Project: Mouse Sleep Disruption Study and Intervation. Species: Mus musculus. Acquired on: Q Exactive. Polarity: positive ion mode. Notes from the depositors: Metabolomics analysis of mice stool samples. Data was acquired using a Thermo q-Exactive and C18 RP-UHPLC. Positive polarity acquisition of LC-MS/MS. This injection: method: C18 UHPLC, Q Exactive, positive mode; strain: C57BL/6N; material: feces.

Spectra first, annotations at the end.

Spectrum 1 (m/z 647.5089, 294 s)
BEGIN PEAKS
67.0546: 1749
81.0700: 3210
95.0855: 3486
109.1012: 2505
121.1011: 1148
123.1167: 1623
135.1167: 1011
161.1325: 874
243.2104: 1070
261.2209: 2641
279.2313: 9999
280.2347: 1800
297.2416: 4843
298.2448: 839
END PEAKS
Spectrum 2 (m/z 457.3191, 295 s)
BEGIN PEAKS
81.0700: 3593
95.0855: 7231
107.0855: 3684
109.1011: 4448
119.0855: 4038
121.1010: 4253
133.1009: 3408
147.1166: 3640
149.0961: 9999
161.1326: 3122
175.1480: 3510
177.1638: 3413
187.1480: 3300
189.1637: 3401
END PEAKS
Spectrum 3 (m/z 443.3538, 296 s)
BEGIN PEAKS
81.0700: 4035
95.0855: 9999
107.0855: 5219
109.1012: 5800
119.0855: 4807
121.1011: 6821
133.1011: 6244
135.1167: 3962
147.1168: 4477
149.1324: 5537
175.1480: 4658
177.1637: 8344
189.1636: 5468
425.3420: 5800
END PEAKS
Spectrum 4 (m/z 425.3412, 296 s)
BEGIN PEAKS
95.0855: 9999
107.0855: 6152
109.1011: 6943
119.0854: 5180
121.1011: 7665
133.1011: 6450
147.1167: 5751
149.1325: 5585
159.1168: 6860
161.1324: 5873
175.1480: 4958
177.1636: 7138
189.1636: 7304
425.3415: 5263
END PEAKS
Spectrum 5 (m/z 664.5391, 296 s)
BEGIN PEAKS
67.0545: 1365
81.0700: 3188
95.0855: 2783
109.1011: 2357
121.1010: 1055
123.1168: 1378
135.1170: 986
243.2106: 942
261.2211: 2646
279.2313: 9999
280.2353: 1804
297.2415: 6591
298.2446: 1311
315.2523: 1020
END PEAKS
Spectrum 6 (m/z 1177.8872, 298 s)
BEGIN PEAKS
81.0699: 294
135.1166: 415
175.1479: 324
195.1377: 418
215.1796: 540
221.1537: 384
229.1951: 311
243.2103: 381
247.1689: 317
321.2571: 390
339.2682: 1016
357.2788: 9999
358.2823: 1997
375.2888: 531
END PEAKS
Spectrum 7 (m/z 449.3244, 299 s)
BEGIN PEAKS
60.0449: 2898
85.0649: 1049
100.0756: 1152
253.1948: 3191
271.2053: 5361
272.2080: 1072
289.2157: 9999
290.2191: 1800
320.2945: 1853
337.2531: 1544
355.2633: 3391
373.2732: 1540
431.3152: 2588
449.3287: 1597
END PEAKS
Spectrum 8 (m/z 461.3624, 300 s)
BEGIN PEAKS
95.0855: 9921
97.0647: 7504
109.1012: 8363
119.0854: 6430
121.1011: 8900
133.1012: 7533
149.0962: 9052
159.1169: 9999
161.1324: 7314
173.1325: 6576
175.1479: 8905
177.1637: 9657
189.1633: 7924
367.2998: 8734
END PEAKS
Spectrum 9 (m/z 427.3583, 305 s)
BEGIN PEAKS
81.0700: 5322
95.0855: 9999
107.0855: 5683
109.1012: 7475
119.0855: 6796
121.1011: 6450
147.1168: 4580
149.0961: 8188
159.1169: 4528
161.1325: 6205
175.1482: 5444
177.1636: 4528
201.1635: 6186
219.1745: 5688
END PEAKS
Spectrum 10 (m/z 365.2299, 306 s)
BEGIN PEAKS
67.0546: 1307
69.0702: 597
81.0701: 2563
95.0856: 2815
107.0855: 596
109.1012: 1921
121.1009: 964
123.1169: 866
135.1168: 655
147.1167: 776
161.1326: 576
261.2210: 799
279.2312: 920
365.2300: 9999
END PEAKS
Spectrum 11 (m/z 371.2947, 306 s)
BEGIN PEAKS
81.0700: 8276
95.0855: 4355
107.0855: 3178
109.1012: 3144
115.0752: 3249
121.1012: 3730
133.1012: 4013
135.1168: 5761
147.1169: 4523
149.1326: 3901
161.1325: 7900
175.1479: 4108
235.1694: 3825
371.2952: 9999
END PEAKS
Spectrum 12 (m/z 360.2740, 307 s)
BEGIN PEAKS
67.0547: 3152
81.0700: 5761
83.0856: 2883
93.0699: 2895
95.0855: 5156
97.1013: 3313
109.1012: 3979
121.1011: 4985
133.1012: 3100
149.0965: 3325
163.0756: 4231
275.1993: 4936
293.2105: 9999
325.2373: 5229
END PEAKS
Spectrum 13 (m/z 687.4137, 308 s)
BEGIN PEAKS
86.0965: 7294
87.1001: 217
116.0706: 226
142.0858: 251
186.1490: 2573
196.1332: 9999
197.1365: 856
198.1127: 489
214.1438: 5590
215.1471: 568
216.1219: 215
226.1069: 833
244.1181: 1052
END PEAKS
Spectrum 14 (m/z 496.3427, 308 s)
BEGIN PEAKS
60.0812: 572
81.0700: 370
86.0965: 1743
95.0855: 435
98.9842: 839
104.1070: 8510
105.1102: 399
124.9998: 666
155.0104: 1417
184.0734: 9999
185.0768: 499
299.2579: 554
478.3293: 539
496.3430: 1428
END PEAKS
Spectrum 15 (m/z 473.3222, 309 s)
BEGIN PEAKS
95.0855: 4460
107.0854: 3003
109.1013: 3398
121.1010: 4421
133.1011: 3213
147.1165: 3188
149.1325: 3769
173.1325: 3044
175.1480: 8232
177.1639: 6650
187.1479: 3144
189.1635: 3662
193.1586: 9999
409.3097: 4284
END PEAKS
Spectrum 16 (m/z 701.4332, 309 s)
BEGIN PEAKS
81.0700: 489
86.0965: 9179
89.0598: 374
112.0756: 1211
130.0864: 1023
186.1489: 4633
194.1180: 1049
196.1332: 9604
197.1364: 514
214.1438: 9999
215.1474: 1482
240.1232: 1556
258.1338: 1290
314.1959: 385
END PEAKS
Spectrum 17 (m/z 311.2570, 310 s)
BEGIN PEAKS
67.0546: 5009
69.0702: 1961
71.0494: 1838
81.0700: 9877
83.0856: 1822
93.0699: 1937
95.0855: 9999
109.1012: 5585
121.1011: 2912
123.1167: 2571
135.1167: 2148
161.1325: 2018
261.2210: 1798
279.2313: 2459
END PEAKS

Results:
1 (647.5089): Ion formula C36H71O9+; adduct and structure open. Another ion of the same compound would help confirm this.
Peaks: 67.0546 C5H7+; 81.0700 C6H9+; 95.0855 C7H11+; 109.1012 C8H13+; 121.1011 C9H13+; 123.1167 C9H15+; 135.1167 C10H15+; 161.1325 C12H17+; 243.2104 C18H27+; 261.2209 C18H29O+; 279.2313 C18H31O2+; 297.2416 C18H33O3+
2 (457.3191): Best formula C31H40N2O as [M+H]+; not identified further.
Peaks: 81.0700 C6H9+; 95.0855 C7H11+; 107.0855 C8H11+; 109.1011 C8H13+; 119.0855 C9H11+; 121.1010 C9H13+; 133.1009 C10H13+; 147.1166 C11H15+; 149.0961 C10H13O+; 161.1326 C12H17+; 175.1480 C13H19+; 177.1638 C13H21+; 187.1480 C14H19+; 189.1637 C14H21+
3 (443.3538): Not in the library, but it fragments like 22-Hydoxy-2-hopen-1-one (CC(C)(O)C1CCC2(C)C1CCC1(C)C2CCC2C3(C)C(=O)C=CC(C)(C)C3CCC21C) offset by +1.9793 = +O -CH2. (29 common, 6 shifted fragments) That gives C29H46O3 ([M+H]+). Treat the relationship as a lead only.
Peaks: 81.0700 C6H9+; 95.0855 C7H11+; 107.0855 C8H11+; 109.1012 C8H13+; 119.0855 C9H11+; 121.1011 C9H13+; 133.1011 C10H13+; 135.1167 C10H15+; 147.1168 C11H15+; 149.1324 C11H17+; 175.1480 C13H19+; 177.1637 C13H21+; 189.1636 C14H21+; 425.3420 C29H45O2+
4 (425.3412): Ion formula C29H45O2+; adduct and structure open. May be an in-source fragment of 3.
Peaks: 95.0855 C7H11+; 107.0855 C8H11+; 109.1011 C8H13+; 119.0854 C9H11+; 121.1011 C9H13+; 133.1011 C10H13+; 147.1167 C11H15+; 149.1325 C11H17+; 159.1168 C12H15+; 161.1324 C12H17+; 175.1480 C13H19+; 177.1636 C13H21+; 189.1636 C14H21+; 425.3415 precursor
5 (664.5391): Likely formula C36H70O9 ([M+NH4]+, ion C36H74NO9+).
Peaks: 67.0545 C5H7+; 81.0700 C6H9+; 95.0855 C7H11+; 109.1011 C8H13+; 121.1010 C9H13+; 123.1168 C9H15+; 135.1170 C10H15+; 243.2106 C18H27+; 261.2211 C18H29O+; 279.2313 C18H31O2+; 297.2415 C18H33O3+; 315.2523 C18H35O4+
6 (1177.8872): Not annotated.
7 (449.3244): Likely formula C27H44O5 ([M+H]+, ion C27H45O5+).
Peaks: 85.0649 C5H9O+; 271.2053 C19H27O+; 289.2157 C19H29O2+; 337.2531 C24H33O+; 355.2633 C24H35O2+; 373.2732 C24H37O3+; 431.3152 C27H43O4+; 449.3287 precursor
8 (461.3624): Likely formula C29H48O4 ([M+H]+, ion C29H49O4+).
Peaks: 95.0855 C7H11+; 97.0647 C6H9O+; 109.1012 C8H13+; 119.0854 C9H11+; 121.1011 C9H13+; 133.1012 C10H13+; 149.0962 C10H13O+; 159.1169 C12H15+; 161.1324 C12H17+; 173.1325 C13H17+; 175.1479 C13H19+; 177.1637 C13H21+; 189.1633 C14H21+; 367.2998 C26H39O+
9 (427.3583): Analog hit: a known compound | CC(=CCCC(C)C1CCC2(C)C3=CCC4C(C)(C)C(=O)CCC4(C)C3CCC12C)C(=O)O | [M+H]+ | delta -27.9949 | -CO. 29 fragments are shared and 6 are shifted. Ion C29H47O2+, neutral C29H46O2. The link is tentative.
Peaks: 81.0700 C6H9+; 95.0855 C7H11+; 107.0855 C8H11+; 109.1012 C8H13+; 119.0855 C9H11+; 121.1011 C9H13+; 147.1168 C11H15+; 149.0961 C10H13O+; 159.1169 C12H15+; 161.1325 C12H17+; 175.1482 C13H19+; 177.1636 C13H21+; 201.1635 C15H21+; 219.1745 C15H23O+
10 (365.2299): Ion formula C19H34NaO5+; adduct and structure open. Another ion of the same compound would help confirm this.
Peaks: 67.0546 C5H7+; 69.0702 C5H9+; 81.0701 C6H9+; 95.0856 C7H11+; 107.0855 C8H11+; 109.1012 C8H13+; 121.1009 C9H13+; 123.1169 C9H15+; 135.1168 C10H15+; 147.1167 C11H15+; 161.1326 C12H17+; 261.2210 C18H29O+; 279.2312 C18H31O2+; 365.2300 precursor
11 (371.2947): Ion formula C25H39O2+; adduct and structure open. Likely class: Steroids and steroid derivatives.
Peaks: 81.0700 C6H9+; 95.0855 C7H11+; 107.0855 C8H11+; 109.1012 C8H13+; 115.0752 C6H11O2+; 121.1012 C9H13+; 133.1012 C10H13+; 135.1168 C10H15+; 147.1169 C11H15+; 149.1326 C11H17+; 161.1325 C12H17+; 175.1479 C13H19+; 235.1694 C15H23O2+; 371.2952 precursor
12 (360.2740): Likely formula C19H34O5 ([M+NH4]+, ion C19H38NO5+).
Peaks: 67.0547 C5H7+; 81.0700 C6H9+; 83.0856 C6H11+; 93.0699 C7H9+; 95.0855 C7H11+; 97.1013 C7H13+; 109.1012 C8H13+; 121.1011 C9H13+; 133.1012 C10H13+; 149.0965 C10H13O+; 163.0756 C10H11O2+; 275.1993 C18H27O2+; 293.2105 C18H29O3+; 325.2373 C19H33O4+
13 (687.4137): Likely formula C33H55N3O11 ([M+NH4]+, ion C33H59N4O11+).
Peaks: 86.0965 C5H12N+; 186.1490 C10H20NO2+; 196.1332 C11H18NO2+; 198.1127 C10H16NO3+; 214.1438 C11H20NO3+; 226.1069 C11H16NO4+; 244.1181 C11H18NO5+
Possible structures for C33H55N3O11 [M+NH4]+ (probability): CC(C)C1OC(=O)C(C(C)C)N(C)C(=O)C(C(C)C)OC(=O)C(C(C)C(=O)O)N(C)C(=O)C(C(C)C)OC(=O)C(C(C)C)N(C)C1=O (in silico), p=20%; CC(C)C1OC(=O)C(C(C)C)N(C)C(=O)C(C(C)C)OC(=O)C(C(C)C)N(C)C(=O)C(C(C)C(=O)O)OC(=O)C(C(C)C)N(C)C1=O (in silico), p=3%; none of these, p=77%
14 (496.3427): Ion formula C24H51NO7P+; adduct and structure open.
Peaks: 60.0812 C3H10N+; 86.0965 C5H12N+; 95.0855 C7H11+; 98.9842 H4O4P+; 104.1070 C5H14NO+; 124.9998 C2H6O4P+; 155.0104 C3H8O5P+; 184.0734 C5H15NO4P+; 299.2579 C18H35O3+; 478.3293 C24H49NO6P+; 496.3430 precursor
15 (473.3222): Likely formula C29H44O5 ([M+H]+, ion C29H45O5+). Likely class: Prenol lipids.
Peaks: 95.0855 C7H11+; 107.0854 C8H11+; 109.1013 C8H13+; 121.1010 C9H13+; 133.1011 C10H13+; 147.1165 C11H15+; 149.1325 C11H17+; 173.1325 C13H17+; 175.1480 C13H19+; 177.1639 C13H21+; 187.1479 C14H19+; 189.1635 C14H21+; 193.1586 C13H21O+; 409.3097 C28H41O2+
16 (701.4332): Likely formula C34H57N3O11 ([M+NH4]+, ion C34H61N4O11+).
Peaks: 81.0700 C6H9+; 86.0965 C5H12N+; 112.0756 C6H10NO+; 186.1489 C10H20NO2+; 194.1180 C11H16NO2+; 196.1332 C11H18NO2+; 214.1438 C11H20NO3+; 240.1232 C12H18NO4+; 258.1338 C12H20NO5+
Possible structures for C34H57N3O11 [M+NH4]+ (probability): CCC(C(=O)O)C1C(=O)OC(C(C)C)C(=O)N(C)C(C(C)C)C(=O)OC(C(C)C)C(=O)N(C)C(C(C)C)C(=O)OC(C(C)C)C(=O)N1C (in silico), p=6%; CC(C)C1OC(=O)C(C(C)C)N(C)C(=O)C(C(C)C)OC(=O)C(C(C)CC(=O)O)N(C)C(=O)C(C(C)C)OC(=O)C(C(C)C)N(C)C1=O (in silico), p=4%; CCC(C(=O)O)C1OC(=O)C(C(C)C)N(C)C(=O)C(C(C)C)OC(=O)C(C(C)C)N(C)C(=O)C(C(C)C)OC(=O)C(C(C)C)N(C)C1=O (in silico), p=3%; none of these, p=87%
17 (311.2570): Ion formula C19H35O3+; adduct and structure open.
Peaks: 67.0546 C5H7+; 69.0702 C5H9+; 71.0494 C4H7O+; 81.0700 C6H9+; 83.0856 C6H11+; 93.0699 C7H9+; 95.0855 C7H11+; 109.1012 C8H13+; 121.1011 C9H13+; 123.1167 C9H15+; 135.1167 C10H15+; 161.1325 C12H17+; 261.2210 C18H29O+; 279.2313 C18H31O2+
